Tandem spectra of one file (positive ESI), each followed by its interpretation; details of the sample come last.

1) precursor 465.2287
{"peakList": [[465.2314, 999, "C20H34N4NaO7+ precursor"], [405.2108, 116, "C18H30N4NaO5+ (loss of C2H4O2)"], [283.1266, 76], [183.1104, 68], [406.2172, 45]]}
Call: Likely formula C20H34N4O7 ([M+Na]+, ion C20H34N4NaO7+). tR 312 s.
Chance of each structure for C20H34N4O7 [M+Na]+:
- CC(=O)N(O)CCCCCNC(=O)CCC(=O)N(O)CCCCCN1C(=O)CCC1=O (in silico) (22%)
- not listed (78%)

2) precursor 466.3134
{"peakList": [[337.2515, 999, "C24H33O+ (loss of C2H11NO5)"], [412.2842, 779, "C26H38NO3+ (loss of 3 H2O)"], [319.2419, 629, "C24H31+ (loss of C2H13NO6)"], [209.1334, 469, "C16H17+"], [227.1434, 468, "C16H19O+"], [338.2559, 397], [213.1643, 349, "C16H21+"], [199.1494, 272, "C15H19+"], [413.2869, 244], [227.1796, 213, "C17H23+"], [320.2448, 212], [211.1483, 192, "C16H19+"], [295.2427, 181], [239.1794, 175, "C18H23+"]]}
Call: [M+H]+ of C26H43NO6. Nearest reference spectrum glycocholic acid, CC(CCC(=O)NCC(=O)O)C1CCC2C3C(O)CC4CC(O)CCC4(C)C3CC(O)C12C; the fit is partial, so an isomer is as likely. Ambiguous: glycohyocholic acid (CC(CCC(=O)NCC(=O)O)C1CCC2C3C(O)C(O)C4CC(O)CCC4(C)C3CCC12C) fits too. tR 596 s.

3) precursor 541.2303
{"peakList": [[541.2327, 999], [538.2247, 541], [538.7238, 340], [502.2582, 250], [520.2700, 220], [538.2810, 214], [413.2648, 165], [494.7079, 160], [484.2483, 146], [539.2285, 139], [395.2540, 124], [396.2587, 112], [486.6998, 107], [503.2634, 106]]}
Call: Unassigned. tR 605 s.

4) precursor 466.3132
{"peakList": [[337.2519, 999, "C24H33O+ (loss of C2H11NO5)"], [412.2833, 700], [319.2414, 636, "C24H31+ (loss of C2H13NO6)"], [209.1326, 458, "C16H17+"], [227.1427, 456, "C16H19O+"], [213.1637, 297, "C16H21+"], [338.2552, 284], [227.1798, 228, "C17H23+"], [199.1485, 226, "C15H19+"], [413.2868, 219], [320.2448, 206], [158.0826, 185, "C7H12NO3+ (*C(C)CCC(=O)NCC(=O)O)"], [211.1478, 143, "C16H19+"], [225.1639, 134, "C17H21+"]]}
Call: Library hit: glycocholic acid; C26H43NO6; [M+H]+; CC(CCC(=O)NCC(=O)O)C1CCC2C3C(O)CC4CC(O)CCC4(C)C3CC(O)C12C. (Steroids and steroid derivatives). tR 590 s.

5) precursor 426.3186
{"peakList": [[355.2628, 999, "C24H35O2+ (loss of H9NO3)"], [356.2663, 227], [213.1638, 164], [337.2530, 117, "C24H33O+ (loss of H11NO4)"], [245.1541, 107], [227.1792, 97, "C17H23+ (loss of C7H21NO5)"], [199.1492, 82, "C15H19+"], [241.1945, 79], [159.1194, 78], [161.1323, 77], [227.1438, 75, "C16H19O+ (loss of C8H25NO4)"], [209.1327, 74], [373.2718, 62, "C24H37O3+ (loss of 2 H2O + NH3)"], [355.3141, 60]]}
Call: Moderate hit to cholic acid, CC(CCC(=O)O)C1CCC2C3C(O)CC4CC(O)CCC4(C)C3CC(O)C12C; C24H40O5 as [M+NH4]+. The formula is firmer than the structure. tR 635 s.

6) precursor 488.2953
{"peakList": [[488.2976, 999, "C26H43NNaO6+ precursor"], [413.2659, 103, "C24H38NaO4+ (loss of C2H5NO2)"], [470.2869, 103, "C26H41NNaO5+ (loss of H2O)"], [414.2682, 36], [471.2903, 24], [472.2948, 11], [430.2916, 11], [452.2773, 10], [415.2732, 6]]}
Call: Composition C26H43NNaO6+; not identified further. Likely class: Steroids and steroid derivatives. tR 595 s.

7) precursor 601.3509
{"peakList": [[201.1237, 999, "C9H17N2O3+"], [401.2391, 301], [183.1130, 152, "C9H15N2O2+"], [402.2451, 151], [283.1284, 140], [202.1275, 104], [154.0890, 67], [319.2346, 40, "C14H31N4O4+"], [184.0989, 39, "C9H14NO3+"], [301.1385, 38], [165.1043, 36, "C9H13N2O+"]]}
Call: Level 3: C27H48N6O9 | [M+H]+ | deferrioxamine E or isomer | C1CC(=O)NCCCCCN(O)C(=O)CCC(=O)NCCCCCN(O)C(=O)CCC(=O)NCCCCCN(O)C1=O. Class: Phenylpropanoids and polyketides > Macrolactams. tR 263 s.

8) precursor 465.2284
{"peakList": [[465.2307, 999, "C20H34N4NaO7+ precursor"], [405.2093, 125, "C18H30N4NaO5+ (loss of C2H4O2)"], [183.1115, 91], [283.1255, 51], [305.1116, 31], [261.1203, 30], [406.2133, 30], [265.1140, 27], [447.2218, 27, "C20H32N4NaO6+ (loss of H2O)"], [391.2076, 25], [184.1135, 23], [348.1543, 23], [362.1739, 22], [463.2536, 20]]}
Call: Likely formula C20H34N4O7 ([M+Na]+, ion C20H34N4NaO7+). tR 310 s.
Chance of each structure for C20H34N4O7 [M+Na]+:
- CC(=O)N(O)CCCCCNC(=O)CCC(=O)N(O)CCCCCN1C(=O)CCC1=O (in silico) (22%)
- not listed (78%)

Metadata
Source: Streptomyces
Instrument: Bruker maXis ESI Quadrupole TOF
Sample metadata: medium: YPM agar; extract: methanol, solid phase extraction; material: agar culture extract
Tags: Streptomyces, Insect-associated
MassIVE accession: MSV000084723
